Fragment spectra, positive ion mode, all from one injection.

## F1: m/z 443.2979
> 50 %:
86.097 [C5H12N+] / 443.298 [C20H39N6O5+ (precursor)]
20–50 %:
70.066 [C4H8N+]
5–20 %:
60.057 / 69.071 [C5H9+] / 116.071 [C5H10NO2+] / 128.107 [C7H14NO+] / 156.113 [C7H14N3O+] / 158.093 [C6H12N3O2+] / 175.119 [C6H15N4O2+] / 271.176 [C12H23N4O3+]
≤ 5 %:
112.087 [C5H10N3+] / 115.087 / 130.097 / 425.126
Likely formula C20H38N6O5 ([M+H]+, ion C20H39N6O5+). Estimated probability 0.99. Collision energy 27.5.
Ranked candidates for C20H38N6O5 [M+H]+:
  Leupeptin acid, CC(=O)NC(CC(C)C)C(=O)NC(CC(C)C)C(=O)NC(CCCN=C(N)N)C(=O)O, p=30%
  none of these, p=70%

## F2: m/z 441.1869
> 50 %:
70.066 [C4H8N+] / 116.071 [C5H10NO2+] / 136.076 [C8H10NO+] / 279.134 [C14H19N2O4+]
20–50 %:
91.055 [C7H7+]
5–20 %:
85.029 [C4H5O2+] / 97.029 [C5H5O2+] / 114.055 [C5H8NO2+] / 119.049 [C8H7O+] / 147.044 [C9H7O2+] / 262.107 [C14H16NO4+] / 298.128 [C14H20NO6+]
≤ 5 %:
69.034 / 81.034 / 98.976 / 121.065 [C8H9O+] / 150.055 [C8H8NO2+] / 158.974 / 178.086 / 321.143 / 335.042 / 441.186 [C20H29N2O9+ (precursor)]
Likely formula C20H28N2O9 ([M+H]+, ion C20H29N2O9+). Estimated probability 0.99. Collision energy 27.5.
Ranked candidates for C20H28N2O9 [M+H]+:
  NC(Cc1ccc(O)cc1)C(=O)N1CCCC1C(=O)OCC1OC(O)C(O)C(O)C1O, p=16%
  NC(Cc1ccc(OC2OC(CO)C(O)C(O)C2O)cc1)C(=O)N1CCCC1C(=O)O (in silico), p=13%
  none of these, p=71%

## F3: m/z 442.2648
> 50 %:
73.029 [C3H5O2+] / 85.029 [C4H5O2+] / 97.029 [C5H5O2+] / 145.050 [C6H9O4+]
20–50 %:
69.034 [C4H5O+] / 115.039 [C5H7O3+] / 127.039 [C6H7O3+] / 133.050 [C5H9O4+]
5–20 %:
55.019 [C3H3O+] / 57.034 [C3H5O+] / 61.029 [C2H5O2+] / 81.034 [C5H5O+] / 91.039 [C3H7O3+] / 109.029 [C6H5O2+] / 163.060 [C6H11O5+] / 241.071 [C11H13O6+]
≤ 5 %:
70.066 / 71.013 / 87.045 [C4H7O2+] / 99.045 [C5H7O2+] / 223.060 [C11H11O5+] / 259.082
CCCCCCCCOC1OC(COC2OCC(O)C(O)C2O)C(O)C(O)C1O or a close isomer (C19H36O10, [M+NH4]+). Class: Fatty Acyls. Estimated probability 0.98. Collision energy 27.5.
Ranked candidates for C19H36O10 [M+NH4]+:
  CCCCCCCCOC1OC(COC2OCC(O)C(O)C2O)C(O)C(O)C1O, p=15%
  none of these, p=85%

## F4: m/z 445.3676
> 50 %:
165.091 [C10H13O2+]
20–50 %:
55.055 [C4H7+] / 69.071 [C5H9+] / 81.071 [C6H9+] / 83.086 [C6H11+] / 95.086 [C7H11+] / 445.365 [C29H49O3+ (precursor)]
5–20 %:
57.071 [C4H9+] / 67.055 [C5H7+] / 93.070 [C7H9+] / 97.102 [C7H13+] / 107.086 [C8H11+] / 109.102 [C8H13+] / 119.086 [C9H11+] / 121.101 [C9H13+] / 137.096 [C9H13O+] / 149.096 [C10H13O+] / 177.091 [C11H13O2+] / 191.107 [C12H15O2+] / 203.107 [C13H15O2+] / 205.123 [C13H17O2+] / 427.356
Ion formula C29H49O3+; adduct and structure open. Class: Prenol lipids. Estimated probability 1.00. Collision energy 27.5.

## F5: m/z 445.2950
> 50 %:
91.055 [C7H7+] / 353.248 [C24H33O2+ loss of C3H8O3] / 445.295 [C27H41O5+ (precursor)]
20–50 %:
67.055 [C5H7+] / 79.055 [C6H7+] / 81.071 [C6H9+] / 93.070 [C7H9+] / 95.086 [C7H11+] / 105.070 [C8H9+] / 107.086 [C8H11+] / 117.070 [C9H9+] / 119.086 [C9H11+] / 121.101 [C9H13+] / 129.070 [C10H9+] / 131.086 [C10H11+] / 145.101 [C11H13+] / 157.101 [C12H13+] / 169.101 [C13H13+] / 171.117 [C13H15+] / 181.101 [C14H13+] / 335.236 / 427.284 [C27H39O4+ loss of H2O]
Ion formula C27H41O5+; adduct and structure open. Estimated probability 0.99. Collision energy 27.5.

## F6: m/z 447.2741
> 50 %:
67.055 [C5H7+] / 79.055 [C6H7+] / 81.034 [C5H5O+] / 91.055 [C7H7+] / 447.274 [C26H39O6+ (precursor)]
20–50 %:
55.055 [C4H7+] / 81.071 [C6H9+] / 93.070 [C7H9+] / 95.050 [C6H7O+] / 105.070 [C8H9+] / 107.086 [C8H11+] / 119.086 [C9H11+] / 131.086 [C10H11+] / 135.117 [C10H15+] / 193.122 [C12H17O2+] / 355.227 [C23H31O3+ loss of C3H8O3]
5–20 %:
69.071 [C5H9+] / 83.086 [C6H11+] / 107.049 [C7H7O+] / 117.070 [C9H9+] / 129.070 [C10H9+] / 145.101 [C11H13+]
Ion formula C26H39O6+; adduct and structure open. Estimated probability 0.99. Collision energy 27.5.

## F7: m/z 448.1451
> 50 %:
105.070 [C8H9+] / 124.040 [C6H6NO2+] / 286.092 [C12H16NO7+]
20–50 %:
85.029 [C4H5O2+] / 106.029 [C6H4NO+] / 122.097 [C8H12N+]
5–20 %:
69.034 [C4H5O+] / 78.035 [C5H4N+] / 81.034 [C5H5O+] / 97.029 [C5H5O2+] / 109.029 [C6H5O2+] / 127.039 [C6H7O3+] / 250.072 [C12H12NO5+] / 268.082 [C12H14NO6+] / 448.144 [C18H26NO12+ (precursor)]
≤ 5 %:
53.039 / 55.019 [C3H3O+] / 57.034 / 83.050 / 136.076 / 145.049 [C6H9O4+] / 259.119
Ion formula C18H26NO12+; adduct and structure open. Estimated probability 1.00. Collision energy 27.5.

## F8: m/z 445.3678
> 50 %:
69.071 [C5H9+] / 165.091 [C10H13O2+]
20–50 %:
55.055 [C4H7+] / 81.071 [C6H9+] / 83.086 [C6H11+] / 95.086 [C7H11+]
5–20 %:
57.071 [C4H9+] / 67.055 [C5H7+] / 93.070 [C7H9+] / 97.102 [C7H13+] / 105.070 [C8H9+] / 107.086 [C8H11+] / 109.102 [C8H13+] / 111.117 [C8H15+] / 135.117 [C10H15+] / 139.075 [C8H11O2+] / 149.096 [C10H13O+] / 177.091 [C11H13O2+] / 181.086 [C10H13O3+] / 205.122 [C13H17O2+] / 427.354 / 445.365 [C29H49O3+ (precursor)]
Ion formula C29H49O3+; adduct and structure open. Class: Prenol lipids. Estimated probability 1.00. Collision energy 27.5.

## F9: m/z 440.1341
> 50 %:
150.055 [C8H8NO2+]
5–20 %:
94.066 [C6H8N+] / 122.060 [C7H8NO+]
≤ 5 %:
67.055 / 106.066 / 288.086 [C15H14NO5+]
Formula only (level 4): ion C23H22NO8+; adduct uncertain. Collision energy 27.5.

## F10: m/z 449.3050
> 50 %:
151.075 [C9H11O2+]
20–50 %:
81.071 [C6H9+] / 93.070 [C7H9+] / 95.086 [C7H11+] / 449.304 [C30H41O3+ (precursor)]
5–20 %:
67.055 [C5H7+] / 69.071 [C5H9+] / 79.055 [C6H7+] / 91.055 [C7H7+] / 105.070 [C8H9+] / 107.086 [C8H11+] / 109.101 [C8H13+] / 119.086 [C9H11+] / 121.102 [C9H13+] / 123.081 [C8H11O+] / 133.101 [C10H13+] / 145.101 [C11H13+] / 159.117 [C12H15+] / 191.107 [C12H15O2+] / 203.107 [C13H15O2+] / 299.055 / 329.065
Ion formula probably C30H41O3+. Estimated probability 0.83. Collision energy 27.5.

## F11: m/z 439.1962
> 50 %:
133.101 [C10H13+] / 137.096 [C9H13O+]
20–50 %:
191.143 [C13H19O+]
5–20 %:
69.034 [C4H5O+] / 70.066 / 79.055 [C6H7+] / 81.070 [C6H9+] / 86.097 / 91.055 [C7H7+] / 93.070 [C7H9+] / 105.070 [C8H9+] / 107.086 [C8H11+] / 109.102 [C8H13+] / 121.101 [C9H13+] / 122.073 / 135.081 [C9H11O+] / 149.096 [C10H13O+] / 149.132 [C11H17+] / 173.132 [C13H17+]
≤ 5 %:
67.055 [C5H7+] / 84.081 / 119.086 [C9H11+]
Ion formula C22H31O9+; adduct and structure open. Estimated probability 0.94. Collision energy 27.5.

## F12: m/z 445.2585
> 50 %:
81.034 [C5H5O+] / 91.055 [C7H7+] / 133.101 [C10H13+] / 445.258 [C26H37O6+ (precursor)]
20–50 %:
67.055 [C5H7+] / 79.055 [C6H7+] / 81.071 [C6H9+] / 95.050 [C6H7O+] / 105.070 [C8H9+] / 119.086 [C9H11+]
5–20 %:
55.055 [C4H7+] / 83.086 [C6H11+] / 93.070 [C7H9+] / 95.086 [C7H11+] / 107.086 [C8H11+] / 117.070 [C9H9+] / 129.070 [C10H9+] / 131.086 [C10H11+] / 143.086 [C11H11+] / 161.096 [C11H13O+] / 193.122 [C12H17O2+] / 353.210
Ion formula C26H37O6+; adduct and structure open. Estimated probability 0.94. Collision energy 27.5.

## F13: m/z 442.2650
> 50 %:
73.029 [C3H5O2+] / 85.029 [C4H5O2+] / 145.050 [C6H9O4+]
20–50 %:
69.034 [C4H5O+] / 97.029 [C5H5O2+] / 115.039 [C5H7O3+] / 127.039 [C6H7O3+] / 133.050 [C5H9O4+]
5–20 %:
55.019 [C3H3O+] / 57.034 [C3H5O+] / 61.029 [C2H5O2+] / 81.034 [C5H5O+] / 109.029 [C6H5O2+] / 163.060 [C6H11O5+] / 223.061 [C11H11O5+] / 241.070 [C11H13O6+] / 259.082
≤ 5 %:
71.014 / 87.045 [C4H7O2+] / 91.040 [C3H7O3+] / 99.045 / 103.039
CCCCCCCCOC1OC(COC2OCC(O)C(O)C2O)C(O)C(O)C1O or a close isomer (C19H36O10, [M+NH4]+). Class: Fatty Acyls. Estimated probability 0.98. Collision energy 27.5.
Ranked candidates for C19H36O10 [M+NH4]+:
  CCCCCCCCOC1OC(COC2OCC(O)C(O)C2O)C(O)C(O)C1O, p=15%
  none of these, p=85%

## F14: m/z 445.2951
> 50 %:
91.055 [C7H7+] / 105.070 [C8H9+] / 445.296 [C27H41O5+ (precursor)]
20–50 %:
67.055 [C5H7+] / 79.055 [C6H7+] / 81.071 [C6H9+] / 93.070 [C7H9+] / 95.086 [C7H11+] / 117.070 [C9H9+] / 119.086 [C9H11+] / 129.070 [C10H9+] / 131.086 [C10H11+] / 133.101 [C10H13+] / 145.101 [C11H13+] / 353.247 [C24H33O2+ loss of C3H8O3] / 371.259 [C24H35O3+ loss of C3H6O2]
5–20 %:
55.055 [C4H7+] / 69.071 [C5H9+] / 107.086 [C8H11+] / 121.102 [C9H13+] / 143.086 [C11H11+] / 389.269 [C24H37O4+ loss of C3H4O]
Ion formula C27H41O5+; adduct and structure open. Estimated probability 0.99. Collision energy 27.5.

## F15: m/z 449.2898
> 50 %:
67.055 [C5H7+] / 79.055 [C6H7+] / 81.071 [C6H9+] / 93.070 [C7H9+] / 107.086 [C8H11+] / 299.055 / 449.291 [C26H41O6+ (precursor)]
20–50 %:
55.055 [C4H7+] / 69.071 [C5H9+] / 91.055 [C7H7+] / 95.086 [C7H11+] / 121.101 [C9H13+] / 135.117 [C10H15+] / 149.133 [C11H17+] / 287.055 / 329.065 / 353.066
5–20 %:
83.050 [C5H7O+] / 97.065 [C6H9O+] / 105.070 [C8H9+] / 325.070 / 413.087
Ion formula C26H41O6+; adduct and structure open. Estimated probability 0.99. Collision energy 27.5.

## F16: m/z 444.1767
> 50 %:
444.177 [C22H26N3O7+ (precursor)]
20–50 %:
169.076 [C11H9N2+] / 195.055 [C12H7N2O+] / 197.071 [C12H9N2O+] / 213.066 [C12H9N2O2+] / 225.066 [C13H9N2O2+] / 239.082 [C14H11N2O2+] / 271.071 [C14H11N2O4+] / 285.087 [C15H13N2O4+] / 295.071 [C16H11N2O4+] / 313.082 [C16H13N2O5+] / 384.156 [C20H22N3O5+ loss of C2H4O2] / 398.170 / 426.166 [C22H24N3O6+ loss of H2O]
5–20 %:
155.060 [C10H7N2+] / 183.056 [C11H7N2O+] / 196.063 [C12H8N2O+•] / 221.071 [C14H9N2O+] / 229.061 [C12H9N2O3+] / 253.061 [C14H9N2O3+] / 267.076 [C15H11N2O3+] / 380.160 [C21H22N3O4+ loss of CH2O2 + H2O]
Likely formula C22H25N3O7 ([M+H]+, ion C22H26N3O7+). Estimated probability 0.99. Collision energy 27.5.

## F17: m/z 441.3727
> 50 %:
67.055 [C5H7+] / 69.071 [C5H9+] / 81.071 [C6H9+] / 93.070 [C7H9+] / 95.086 [C7H11+] / 107.086 [C8H11+] / 109.102 [C8H13+] / 119.086 [C9H11+] / 121.102 [C9H13+] / 441.376 [C30H49O2+ (precursor)]
20–50 %:
79.055 [C6H7+] / 105.070 [C8H9+] / 123.117 [C9H15+] / 133.101 [C10H13+] / 135.117 [C10H15+] / 145.101 [C11H13+] / 147.117 [C11H15+] / 149.132 [C11H17+] / 159.117 [C12H15+] / 161.133 [C12H17+] / 175.148 [C13H19+] / 423.362 [C30H47O+ loss of H2O]
Ion formula C30H49O2+; adduct and structure open. Class: Prenol lipids. Estimated probability 1.00. Collision energy 27.5.
Ranked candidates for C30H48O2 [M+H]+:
  allobetulone, CC1(C)CCC23CCC4(C)C(CCC5C6(C)CCC(=O)C(C)(C)C6CCC54C)C2C1OC3, p=8%
  Betulinaldehyde, C=C(C)C1CCC2(C=O)CCC3(C)C(CCC4C5(C)CCC(O)C(C)(C)C5CCC43C)C12, p=4%
  CC1(C)CCC23CCC4(C)C(CCC5C6(C)C(=O)CCC(C)(C)C6CCC54C)C2C1OC3, p=4%
  C=C(C=O)C1CCC2(C)CCC3(C)C(CCC4C5(C)CCC(O)C(C)(C)C5CCC43C)C12, p=3%
  none of these, p=81%

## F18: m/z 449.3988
> 50 %:
431.389 [C29H51O2+ loss of H2O] / 449.399 [C29H53O3+ (precursor)]
20–50 %:
55.055 [C4H7+] / 69.071 [C5H9+] / 97.102 [C7H13+] / 137.096 [C9H13O+] / 139.075 [C8H11O2+] / 403.393 [C28H51O+ loss of CH2O2]
5–20 %:
57.071 [C4H9+] / 67.055 [C5H7+] / 71.086 [C5H11+] / 81.070 [C6H9+] / 83.086 [C6H11+] / 91.055 [C7H7+] / 93.070 [C7H9+] / 95.086 [C7H11+] / 109.102 [C8H13+] / 111.081 [C7H11O+] / 119.086 [C9H11+] / 123.044 [C7H7O2+] / 179.143 [C12H19O+] / 299.054
Ion formula C29H53O3+; adduct and structure open. Estimated probability 0.91. Collision energy 27.5.

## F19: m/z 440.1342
> 50 %:
150.055 [C8H8NO2+]
5–20 %:
94.066 [C6H8N+] / 122.060 [C7H8NO+] / 288.087 [C15H14NO5+]
≤ 5 %:
67.055 / 106.066 / 440.135 [C23H22NO8+ (precursor)]
Formula only (level 4): ion C23H22NO8+; adduct uncertain. Collision energy 27.5.

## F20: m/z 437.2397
> 50 %:
86.097 [C5H12N+]
5–20 %:
107.050 [C7H7O+] / 120.081 [C8H10N+] / 166.086 [C9H12NO2+] / 173.129 [C8H17N2O2+] / 254.150 [C12H20N3O3+] / 279.170 [C15H23N2O3+]
≤ 5 %:
60.045 / 70.066 / 131.082 / 141.066 / 159.077 / 201.123
Likely formula C21H32N4O6 ([M+H]+, ion C21H33N4O6+). Class: Polypeptides. Estimated probability 0.96. Collision energy 27.5.

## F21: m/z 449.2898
> 50 %:
67.055 [C5H7+] / 79.055 [C6H7+] / 81.071 [C6H9+] / 93.070 [C7H9+] / 107.086 [C8H11+] / 299.055 / 449.291 [C26H41O6+ (precursor)]
20–50 %:
55.055 [C4H7+] / 69.071 [C5H9+] / 91.055 [C7H7+] / 95.086 [C7H11+] / 121.101 [C9H13+] / 135.117 [C10H15+] / 149.133 [C11H17+] / 287.055 / 329.065 / 353.066
5–20 %:
83.050 [C5H7O+] / 97.065 [C6H9O+] / 105.070 [C8H9+] / 325.070 / 413.087
Ion formula C26H41O6+; adduct and structure open. Estimated probability 0.99. Collision energy 27.5.

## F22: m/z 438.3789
> 50 %:
57.071 [C4H9+] / 71.086 [C5H11+] / 85.102 [C6H13+]
20–50 %:
59.050 [C3H7O+] / 89.060 / 133.086
5–20 %:
99.117 [C7H15+] / 113.133 [C8H17+] / 117.091 [C6H13O2+] / 151.096 [C6H15O4+] / 155.180 [C11H23+] / 191.128 [C9H19O4+] / 209.138 [C9H21O5+] / 213.222 [C14H29O+] / 239.150 [C10H23O6+] / 271.264
≤ 5 %:
55.055 / 69.070 / 101.096 / 103.076 / 107.070 / 421.356
Likely formula C23H48O6 ([M+NH4]+, ion C23H52NO6+). Estimated probability 0.94. Collision energy 27.5.

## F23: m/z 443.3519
> 50 %:
165.091 [C10H13O2+]
5–20 %:
67.055 [C5H7+] / 81.071 [C6H9+] / 87.045 [C4H7O2+] / 95.086 [C7H11+] / 107.086 [C8H11+] / 109.102 [C8H13+] / 119.086 [C9H11+] / 137.096 [C9H13O+]
≤ 5 %:
55.055 / 69.071 [C5H9+] / 79.055 / 88.048 / 93.071 / 105.070 / 121.102 / 123.117 [C9H15+] / 133.101 / 135.117 / 137.132 / 166.094 / 179.070 [C10H11O3+]
Ion formula C29H47O3+; adduct and structure open. Class: Prenol lipids. Estimated probability 1.00. Collision energy 27.5.
Ranked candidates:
  13'-carboxy-alpha-tocopherol, Cc1c(C)c2c(c(C)c1O)CCC(C)(CCCC(C)CCCC(C)CCCC(C)C(=O)O)O2 as [M+H-H2O]+, p=17%
  CC(C)=CCCC(C)=CCCC(C)=CCCC(C)(O)CCc1c(C)c(O)c(C)c(C)c1O as [M+H]+, p=6%
  CC(C=O)=CCCC(C)CCCC(C)CCCC1(C)CCc2c(C)c(O)c(C)c(C)c2O1 as [M+H]+ (in silico), p=4%
  none of these, p=73%

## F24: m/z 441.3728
> 50 %:
81.071 [C6H9+] / 95.086 [C7H11+] / 107.086 [C8H11+] / 109.102 [C8H13+] / 121.102 [C9H13+] / 441.375 [C30H49O2+ (precursor)]
20–50 %:
55.055 [C4H7+] / 57.071 [C4H9+] / 67.055 [C5H7+] / 69.071 [C5H9+] / 79.055 [C6H7+] / 93.070 [C7H9+] / 105.070 [C8H9+] / 119.086 [C9H11+] / 123.117 [C9H15+] / 133.101 [C10H13+] / 135.117 [C10H15+] / 145.101 [C11H13+] / 147.117 [C11H15+] / 149.133 [C11H17+] / 159.117 [C12H15+] / 161.132 [C12H17+]
Ion formula C30H49O2+; adduct and structure open. Class: Prenol lipids. Estimated probability 1.00. Collision energy 27.5.
Ranked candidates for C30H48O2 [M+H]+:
  allobetulone, CC1(C)CCC23CCC4(C)C(CCC5C6(C)CCC(=O)C(C)(C)C6CCC54C)C2C1OC3, p=8%
  Betulinaldehyde, C=C(C)C1CCC2(C=O)CCC3(C)C(CCC4C5(C)CCC(O)C(C)(C)C5CCC43C)C12, p=4%
  CC1(C)CCC23CCC4(C)C(CCC5C6(C)C(=O)CCC(C)(C)C6CCC54C)C2C1OC3, p=4%
  C=C(C=O)C1CCC2(C)CCC3(C)C(CCC4C5(C)CCC(O)C(C)(C)C5CCC43C)C12, p=3%
  none of these, p=81%

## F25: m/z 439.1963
> 50 %:
133.101 [C10H13+] / 137.096 [C9H13O+]
20–50 %:
191.143 [C13H19O+]
5–20 %:
69.034 [C4H5O+] / 79.055 [C6H7+] / 91.055 [C7H7+] / 93.070 [C7H9+] / 105.070 [C8H9+] / 107.086 [C8H11+] / 109.102 [C8H13+] / 121.101 [C9H13+] / 122.073 / 135.080 [C9H11O+] / 149.096 [C10H13O+] / 149.133 [C11H17+] / 173.133 [C13H17+]
≤ 5 %:
67.055 [C5H7+] / 81.071 [C6H9+] / 83.050 / 95.049 / 107.049 [C7H7O+] / 127.039
Ion formula C22H31O9+; adduct and structure open. Estimated probability 0.94. Collision energy 27.5.

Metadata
Species named by the depositors: Tamarindus indica
MS platform: Q Exactive
Study: Reference metabolome of Tamarindus indica, several tissues, redundant spectra removed
